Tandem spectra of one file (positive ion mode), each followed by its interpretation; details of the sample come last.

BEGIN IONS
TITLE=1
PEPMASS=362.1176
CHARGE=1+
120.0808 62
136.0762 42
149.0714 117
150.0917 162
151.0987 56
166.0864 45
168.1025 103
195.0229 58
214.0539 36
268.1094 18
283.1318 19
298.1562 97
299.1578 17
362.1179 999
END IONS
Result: Level 3: C17H19N3O4S | [M+H]+ | Omeprazole sulfone or isomer | c12ccc(OC)cc1nc(S(=O)(=O)Cc1ncc(C)c(OC)c1C)[nH]2. RT 3.4 min.
Peaks:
362.1179 = C17H20N3O4S+ precursor
298.1562 = C17H20N3O2+ loss of O2S
283.1318 = C16H17N3O2+•
214.0539 = C9H12NO3S+
168.1025 = C9H14NO2+
166.0864 = C9H12NO2+
151.0987 = C9H13NO+•
150.0917 = C9H12NO+
149.0714 = C8H9N2O+
136.0762 = C8H10NO+
120.0808 = C8H10N+

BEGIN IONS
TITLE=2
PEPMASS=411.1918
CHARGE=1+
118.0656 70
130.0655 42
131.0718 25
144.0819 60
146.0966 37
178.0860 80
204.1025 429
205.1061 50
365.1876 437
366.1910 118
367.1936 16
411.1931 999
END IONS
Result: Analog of Benazeprilat (O=C(O)CN1C(=O)C(NC(CCc2ccccc2)C(=O)O)CCc2ccccc21); mass difference +14.0157, +CH2. Ion C23H27N2O5+, neutral C23H26N2O5. Probably one more CH2 (methylated form or homolog); the site is not known. The scaffold is a hypothesis. RT 3.6 min.
Peaks:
411.1931 = C23H27N2O5+ precursor
365.1876 = C22H25N2O3+ loss of CH2O2
204.1025 = C12H14NO2+
178.0860 = C10H12NO2+
146.0966 = C10H12N+
144.0819 = C10H10N+
130.0655 = C9H8N+
118.0656 = C8H8N+

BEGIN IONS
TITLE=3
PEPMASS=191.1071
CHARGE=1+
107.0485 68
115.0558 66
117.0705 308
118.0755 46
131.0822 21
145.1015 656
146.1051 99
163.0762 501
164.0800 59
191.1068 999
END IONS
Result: The ion is C12H15O2+. Possibly formed in the source. RT 3.6 min.
Peaks:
191.1068 = C12H15O2+ precursor
163.0762 = C10H11O2+ loss of C2H4
145.1015 = C11H13+ loss of CH2O2
117.0705 = C9H9+ loss of C3H6O2
107.0485 = C7H7O+ loss of C5H8O

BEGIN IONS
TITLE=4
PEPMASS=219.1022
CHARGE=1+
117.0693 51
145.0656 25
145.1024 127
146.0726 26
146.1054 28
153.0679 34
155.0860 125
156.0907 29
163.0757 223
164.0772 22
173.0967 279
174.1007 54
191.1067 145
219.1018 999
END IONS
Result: The ion is C13H15O3+. Class: Phenylpropanoic acids. RT 3.7 min.
Peaks:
219.1018 = C13H15O3+ precursor
191.1067 = C12H15O2+ loss of CO
173.0967 = C12H13O+ loss of CH2O2
163.0757 = C10H11O2+ loss of C3H4O
155.0860 = C12H11+ loss of CH2O2 + H2O
145.1024 = C11H13+ loss of C2H2O3
145.0656 = C10H9O+ loss of C3H6O2
117.0693 = C9H9+

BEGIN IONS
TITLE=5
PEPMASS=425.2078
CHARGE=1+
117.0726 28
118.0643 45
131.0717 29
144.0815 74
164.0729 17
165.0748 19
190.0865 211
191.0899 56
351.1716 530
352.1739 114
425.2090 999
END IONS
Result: [M+H]+ of benazepril (C24H28N2O5); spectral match. c1(CCC(NC2CCc3ccccc3N(CC(=O)O)C2=O)C(=O)OCC)ccccc1. RT 4.2 min.
Peaks:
425.2090 = C24H29N2O5+ precursor
351.1716 = C21H23N2O3+ loss of C3H6O2
190.0865 = C11H12NO2+
144.0815 = C10H10N+
118.0643 = C8H8N+

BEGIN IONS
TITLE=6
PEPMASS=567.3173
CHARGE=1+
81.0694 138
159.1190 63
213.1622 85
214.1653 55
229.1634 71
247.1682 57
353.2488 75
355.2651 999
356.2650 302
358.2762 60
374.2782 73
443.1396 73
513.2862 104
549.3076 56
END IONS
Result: The ion is C30H47O10+. Class: Steroids and steroid derivatives. RT 4.4 min.
Peaks:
549.3076 = C30H45O9+ loss of H2O
513.2862 = C30H41O7+ loss of 3 H2O
355.2651 = C24H35O2+
353.2488 = C24H33O2+
81.0694 = C6H9+

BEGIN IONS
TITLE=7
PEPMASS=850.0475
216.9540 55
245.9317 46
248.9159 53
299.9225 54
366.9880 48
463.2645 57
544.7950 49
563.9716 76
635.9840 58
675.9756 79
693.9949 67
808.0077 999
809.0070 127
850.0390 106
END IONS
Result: Unknown. RT 4.4 min.

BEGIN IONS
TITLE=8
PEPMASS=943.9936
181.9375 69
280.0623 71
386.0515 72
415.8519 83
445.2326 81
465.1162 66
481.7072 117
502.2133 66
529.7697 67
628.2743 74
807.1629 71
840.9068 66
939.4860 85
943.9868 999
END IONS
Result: Unassigned. RT 4.4 min.

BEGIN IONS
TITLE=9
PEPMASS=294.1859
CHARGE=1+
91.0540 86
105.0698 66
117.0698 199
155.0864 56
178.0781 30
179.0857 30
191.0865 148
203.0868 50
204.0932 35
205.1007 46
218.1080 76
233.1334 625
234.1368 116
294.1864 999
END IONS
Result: The ion is C20H24NO+. Class: Dibenzocycloheptenes. RT 4.6 min.
Peaks:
294.1864 = C20H24NO+ precursor
233.1334 = C18H17+ loss of C2H7NO
205.1007 = C16H13+ loss of C4H11NO
191.0865 = C15H11+
179.0857 = C14H11+
155.0864 = C12H11+
117.0698 = C9H9+
105.0698 = C8H9+
91.0540 = C7H7+

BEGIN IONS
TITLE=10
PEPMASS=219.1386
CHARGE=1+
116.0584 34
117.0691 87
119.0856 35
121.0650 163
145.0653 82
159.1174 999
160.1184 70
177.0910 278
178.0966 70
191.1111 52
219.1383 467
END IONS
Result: The ion is C14H19O2+. RT 4.6 min.
Peaks:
219.1383 = C14H19O2+ precursor
177.0910 = C11H13O2+ loss of C3H6
159.1174 = C12H15+ loss of C2H4O2
145.0653 = C10H9O+ loss of C4H10O
121.0650 = C8H9O+ loss of C6H10O

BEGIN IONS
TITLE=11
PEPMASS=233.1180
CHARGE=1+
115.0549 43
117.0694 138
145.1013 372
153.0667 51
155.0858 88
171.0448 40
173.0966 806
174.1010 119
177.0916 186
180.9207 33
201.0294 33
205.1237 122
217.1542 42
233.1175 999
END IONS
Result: The ion is C14H17O3+. RT 4.7 min.
Peaks:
233.1175 = C14H17O3+ precursor
177.0916 = C11H13O2+ loss of C3H4O
173.0966 = C12H13O+ loss of C2H4O2
171.0448 = C11H7O2+ loss of C3H10O
155.0858 = C12H11+ loss of C2H6O3
145.1013 = C11H13+ loss of C3H4O3
117.0694 = C9H9+
115.0549 = C9H7+

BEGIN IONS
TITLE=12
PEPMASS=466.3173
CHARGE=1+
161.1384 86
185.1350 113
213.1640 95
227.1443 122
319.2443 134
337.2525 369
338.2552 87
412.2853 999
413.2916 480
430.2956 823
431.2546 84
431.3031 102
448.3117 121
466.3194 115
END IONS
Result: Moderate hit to glycocholic acid, CC(CCC(=O)NCC(=O)O)C1CCC2C3C(O)CC4CC(O)CCC4(C)C3CC(O)C12C; C26H43NO6 as [M+H]+. The formula is firmer than the structure. (Lipids and lipid-like molecules / Steroids and steroid derivatives). RT 4.8 min.
Peaks:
466.3194 = C26H44NO6+ precursor
431.3031 = C26H41NO4+•
430.2956 = C26H40NO4+ loss of 2 H2O
412.2853 = C26H38NO3+ loss of 3 H2O
337.2525 = C24H33O+
227.1443 = C16H19O+
213.1640 = C16H21+

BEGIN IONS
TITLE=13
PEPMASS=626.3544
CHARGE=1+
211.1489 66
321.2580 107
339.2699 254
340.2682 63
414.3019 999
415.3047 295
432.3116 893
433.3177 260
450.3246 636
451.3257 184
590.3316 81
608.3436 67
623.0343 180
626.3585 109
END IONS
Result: C32H52NO11+; most likely C32H51NO11 as [M+H]+. No structure assigned. Class: Steroids and steroid derivatives. RT 4.9 min.
Peaks:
626.3585 = C32H52NO11+ precursor
608.3436 = C32H50NO10+ loss of H2O
590.3316 = C32H48NO9+ loss of 2 H2O
432.3116 = C26H42NO4+
414.3019 = C26H40NO3+
339.2699 = C24H35O+
321.2580 = C24H33+
211.1489 = C16H19+
Ranked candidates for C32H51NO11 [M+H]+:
Glycochenodeoxycholic acid 3-glucuronide, CC(CCC(=O)NCC(=O)O)C1CCC2C3C(O)CC4CC(OC5OC(C(=O)O)C(O)C(O)C5O)CCC4(C)C3CCC12C, p=14%
CC(CCC(=O)NCC(=O)O)C1CCC2C3CCC4CC(OC5OC(C(=O)O)C(O)C(O)C5O)CCC4(C)C3CC(O)C12C (in silico), p=8%
not listed, p=78%

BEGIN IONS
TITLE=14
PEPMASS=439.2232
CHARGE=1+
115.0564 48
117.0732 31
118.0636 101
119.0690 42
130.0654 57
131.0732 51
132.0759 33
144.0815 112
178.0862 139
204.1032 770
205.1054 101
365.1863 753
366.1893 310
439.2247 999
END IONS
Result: C25H31N2O5+; most likely C25H30N2O5 as [M+H]+. No structure assigned. Class: Carboxylic acids and derivatives. RT 5.0 min.
Peaks:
439.2247 = C25H31N2O5+ precursor
365.1863 = C22H25N2O3+ loss of C3H6O2
204.1032 = C12H14NO2+
178.0862 = C10H12NO2+
144.0815 = C10H10N+
130.0654 = C9H8N+
Ranked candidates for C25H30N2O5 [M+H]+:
CCOC(=O)C(CCc1ccccc1)NC1CCc2ccccc2N(CC(=O)OC)C1=O (in silico), p=19%
CCOC(=O)C(CCc1ccccc1)NC1CCCc2ccccc2N(CC(=O)O)C1=O, p=4%
not listed, p=77%

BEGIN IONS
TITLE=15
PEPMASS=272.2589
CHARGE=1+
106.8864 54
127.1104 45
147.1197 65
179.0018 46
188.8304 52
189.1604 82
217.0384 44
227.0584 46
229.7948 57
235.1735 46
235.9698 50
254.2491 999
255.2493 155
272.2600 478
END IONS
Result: The ion is C16H34NO2+. RT 5.6 min.
Peaks:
272.2600 = C16H34NO2+ precursor
254.2491 = C16H32NO+ loss of H2O

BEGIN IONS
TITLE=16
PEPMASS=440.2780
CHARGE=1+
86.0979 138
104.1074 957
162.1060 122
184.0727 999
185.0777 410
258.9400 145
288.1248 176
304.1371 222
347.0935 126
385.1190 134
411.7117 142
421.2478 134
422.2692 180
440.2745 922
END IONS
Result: Fragments are those of a lysophosphatidylcholine. Mass fits LPC 12:0, C20H42NO7P, as [M+H]+. The spectrum gives chain length, not branching or attachment site. RT 5.6 min.
Peaks:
440.2745 = C20H43NO7P+ precursor
422.2692 = C20H41NO6P+ loss of H2O
184.0727 = C5H15NO4P+
104.1074 = C5H14NO+

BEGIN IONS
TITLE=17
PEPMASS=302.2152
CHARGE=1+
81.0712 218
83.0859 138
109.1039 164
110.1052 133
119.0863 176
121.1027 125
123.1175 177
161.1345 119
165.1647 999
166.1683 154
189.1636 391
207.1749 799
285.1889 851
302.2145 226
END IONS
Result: The ion is C16H32NO2S+. RT 5.6 min.
Peaks:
302.2145 = C16H32NO2S+ precursor
285.1889 = C16H29O2S+ loss of NH3
207.1749 = C14H23O+ loss of C2H9NOS
189.1636 = C14H21+
165.1647 = C12H21+
123.1175 = C9H15+
119.0863 = C9H11+
83.0859 = C6H11+

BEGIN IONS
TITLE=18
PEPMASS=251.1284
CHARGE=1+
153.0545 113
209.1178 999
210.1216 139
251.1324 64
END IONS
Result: The ion is C14H19O4+. RT 5.7 min.
Peaks:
209.1178 = C12H17O3+ loss of C2H2O
153.0545 = C8H9O3+ loss of C6H10O
Ranked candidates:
CCCCCc1oc(CCC(=O)O)c(C(=O)O)c1C as [M+H-H2O]+, p=12%
(7-methoxy-2,2-dimethyl-3,4-dihydrochromen-6-yl) acetate, COc1cc2c(cc1OC(C)=O)CCC(C)(C)O2 as [M+H]+, p=10%
not listed, p=78%

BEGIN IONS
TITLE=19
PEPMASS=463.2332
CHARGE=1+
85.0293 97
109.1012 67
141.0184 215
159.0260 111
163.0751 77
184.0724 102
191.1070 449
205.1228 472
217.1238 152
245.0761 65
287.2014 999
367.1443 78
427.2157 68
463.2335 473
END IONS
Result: The ion is C25H35O8+. RT 5.8 min.
Peaks:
463.2335 = C25H35O8+ precursor
287.2014 = C19H27O2+
205.1228 = C13H17O2+
191.1070 = C12H15O2+
184.0724 = C9H12O4+•
163.0751 = C10H11O2+
141.0184 = C6H5O4+
109.1012 = C8H13+
85.0293 = C4H5O2+

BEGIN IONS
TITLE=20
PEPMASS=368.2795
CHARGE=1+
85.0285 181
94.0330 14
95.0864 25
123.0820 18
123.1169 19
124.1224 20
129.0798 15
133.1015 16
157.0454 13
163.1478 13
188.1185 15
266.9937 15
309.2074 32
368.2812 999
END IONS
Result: The ion is C21H38NO4+. Class: Fatty Acyls. RT 5.8 min.
Peaks:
368.2812 = C21H38NO4+ precursor
309.2074 = C18H29O4+ loss of C3H9N
163.1478 = C12H19+
133.1015 = C10H13+
123.1169 = C9H15+
95.0864 = C7H11+
85.0285 = C4H5O2+

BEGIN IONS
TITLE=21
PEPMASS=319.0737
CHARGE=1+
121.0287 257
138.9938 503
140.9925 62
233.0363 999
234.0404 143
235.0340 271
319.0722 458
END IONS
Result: [M+H]+ of Fenofibric acid (C17H15ClO4); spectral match. CC(C)(Oc1ccc(C(=O)c2ccc(Cl)cc2)cc1)C(=O)O. Class: Benzenoids > Benzene and substituted derivatives. RT 6.2 min.
Peaks:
319.0722 = C17H16ClO4+ precursor
233.0363 = C13H10ClO2+ loss of C4H6O2
138.9938 = C7H4ClO+
121.0287 = C7H5O2+

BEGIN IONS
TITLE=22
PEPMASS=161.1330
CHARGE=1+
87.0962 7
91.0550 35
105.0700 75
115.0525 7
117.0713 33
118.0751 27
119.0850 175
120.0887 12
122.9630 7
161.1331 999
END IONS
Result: The ion is C12H17+. Class: Benzene and substituted derivatives. RT 6.2 min.
Peaks:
161.1331 = C12H17+ precursor
119.0850 = C9H11+ loss of C3H6
105.0700 = C8H9+ loss of C4H8
91.0550 = C7H7+ loss of C5H10
Ranked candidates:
1-[4-(2-methylpropyl)phenyl]ethan-1-ol, CC(C)Cc1ccc(C(C)O)cc1 as [M+H-H2O]+, p=20%
1-ethenyl-4-(2-methylpropyl)benzene, C=Cc1ccc(CC(C)C)cc1 as [M+H]+, p=3%
not listed, p=77%

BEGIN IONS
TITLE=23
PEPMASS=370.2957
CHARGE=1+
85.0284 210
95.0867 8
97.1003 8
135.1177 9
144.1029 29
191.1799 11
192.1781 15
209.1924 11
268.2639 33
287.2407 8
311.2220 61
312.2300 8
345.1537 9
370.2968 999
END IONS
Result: CAR 14:1, C21H39NO4, [M+H]+; acylcarnitine by its class-specific fragments. RT 6.3 min.
Peaks:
311.2220 = C18H31O4+ loss of C3H9N
268.2639 = C17H34NO+
191.1799 = C14H23+
144.1029 = C7H14NO2+
135.1177 = C10H15+
85.0284 = C4H5O2+

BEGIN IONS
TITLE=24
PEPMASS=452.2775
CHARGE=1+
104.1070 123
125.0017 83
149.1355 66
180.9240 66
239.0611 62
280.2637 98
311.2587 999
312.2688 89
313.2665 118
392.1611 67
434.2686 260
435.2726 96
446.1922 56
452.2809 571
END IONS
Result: Level 3: LPE 16:1 | C21H42NO7P | [M+H]+. The chain is known only by its carbons and double bonds. RT 6.7 min.
Peaks:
452.2809 = C21H43NO7P+ precursor
434.2686 = C21H41NO6P+ loss of H2O
311.2587 = C19H35O3+
280.2637 = C18H34NO+

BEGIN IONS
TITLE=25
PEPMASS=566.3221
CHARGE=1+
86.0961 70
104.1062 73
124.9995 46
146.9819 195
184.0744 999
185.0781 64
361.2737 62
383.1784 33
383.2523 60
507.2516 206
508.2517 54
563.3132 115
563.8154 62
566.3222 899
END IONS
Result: The ion is C28H50NNaO7P+. Class: Glycerophospholipids. RT 6.9 min.
Peaks:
146.9819 = C2H5NaO4P+
104.1062 = C5H14NO+
86.0961 = C5H12N+

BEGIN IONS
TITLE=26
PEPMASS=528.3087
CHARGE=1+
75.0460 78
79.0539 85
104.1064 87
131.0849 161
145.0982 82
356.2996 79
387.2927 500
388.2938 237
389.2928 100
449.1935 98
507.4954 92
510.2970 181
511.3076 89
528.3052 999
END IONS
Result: lysophosphatidylethanolamine; LPE 22:5; C27H46NO7P; [M+H]+. RT 7.2 min.
Peaks:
528.3052 = C27H47NO7P+ precursor
511.3076 = C27H46NO6P+•
510.2970 = C27H45NO6P+ loss of H2O
389.2928 = C24H39NO3+•
131.0849 = C10H11+
79.0539 = C6H7+

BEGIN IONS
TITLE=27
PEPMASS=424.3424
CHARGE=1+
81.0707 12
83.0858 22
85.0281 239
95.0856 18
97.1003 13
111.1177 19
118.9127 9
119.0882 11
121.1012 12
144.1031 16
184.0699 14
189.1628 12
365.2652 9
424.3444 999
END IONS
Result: The ion is C25H46NO4+. Class: Fatty Acyls. RT 7.4 min.
Peaks:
424.3444 = C25H46NO4+ precursor
144.1031 = C7H14NO2+
121.1012 = C9H13+
111.1177 = C8H15+
95.0856 = C7H11+
85.0281 = C4H5O2+
83.0858 = C6H11+
81.0707 = C6H9+

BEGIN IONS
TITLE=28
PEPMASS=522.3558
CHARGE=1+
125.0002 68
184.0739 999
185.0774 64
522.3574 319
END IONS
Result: The ion is C26H53NO7P+. Class: Glycerophospholipids. RT 7.4 min.
Peaks:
522.3574 = C26H53NO7P+ precursor
184.0739 = C5H15NO4P+
125.0002 = C2H6O4P+

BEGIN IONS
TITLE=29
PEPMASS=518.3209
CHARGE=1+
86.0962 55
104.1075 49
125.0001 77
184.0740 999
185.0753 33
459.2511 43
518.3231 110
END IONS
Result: The ion is C24H50NNaO7P+. Class: Glycerophospholipids. RT 7.4 min.
Peaks:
518.3231 = C24H50NNaO7P+ precursor
459.2511 = C21H41NaO7P+ loss of C3H9N
104.1075 = C5H14NO+
86.0962 = C5H12N+

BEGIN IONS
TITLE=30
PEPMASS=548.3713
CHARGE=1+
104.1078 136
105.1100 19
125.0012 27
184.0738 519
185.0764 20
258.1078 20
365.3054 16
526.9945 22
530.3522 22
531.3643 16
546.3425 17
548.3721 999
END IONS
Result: Level 3: LPC 20:2 | C28H54NO7P | [M+H]+. RT 7.8 min.
Peaks:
548.3721 = C28H55NO7P+ precursor
184.0738 = C5H15NO4P+
104.1078 = C5H14NO+

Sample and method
Organism or sample type: Homo sapiens
Instrument: maXis 4G
Preparation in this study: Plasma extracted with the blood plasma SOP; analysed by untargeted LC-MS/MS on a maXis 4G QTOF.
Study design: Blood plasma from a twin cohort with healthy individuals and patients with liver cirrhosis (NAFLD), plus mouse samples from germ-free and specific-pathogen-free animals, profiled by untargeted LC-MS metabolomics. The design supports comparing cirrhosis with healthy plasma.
Material: blood plasma
Clinical group: liver cirrhosis
Project: Nobel twin study blood plasma
Accession: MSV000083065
